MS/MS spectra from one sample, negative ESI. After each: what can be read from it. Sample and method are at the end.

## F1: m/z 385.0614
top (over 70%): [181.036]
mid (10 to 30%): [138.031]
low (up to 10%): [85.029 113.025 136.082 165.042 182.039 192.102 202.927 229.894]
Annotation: Ion formula C12H10N8NaO6-; adduct and structure open. This ion alone may not settle the call. (p = 0.96). tR 104 s. CE 15.
Peaks: 138.031 = C5H4N3O2-; 113.025 = C5H5O3-; 85.029 = C4H5O2-

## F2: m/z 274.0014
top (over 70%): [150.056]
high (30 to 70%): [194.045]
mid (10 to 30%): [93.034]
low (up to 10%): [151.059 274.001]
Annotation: Ion formula C9H8NO7S-; adduct and structure open. (p = 1.00). tR 108 s. CE 15.
Peaks: 274.001 = C9H8NO7S- precursor; 194.045 = C9H8NO4- (SO3 lost); 150.056 = C8H8NO2-; 93.034 = C6H5O-

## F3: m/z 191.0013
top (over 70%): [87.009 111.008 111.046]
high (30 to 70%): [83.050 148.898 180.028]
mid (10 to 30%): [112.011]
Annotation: Best formula C6H8O5S as [M-H]-; not identified further. tR 110 s. CE 15.
Peaks: 111.046 = C6H7O2- (SO3 lost); 111.008 = C5H3O3- (CH4O2S lost); 87.009 = C3H3O3-; 83.050 = C5H7O-

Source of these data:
Mass spectrometer: Waters SYNAPT G2-S
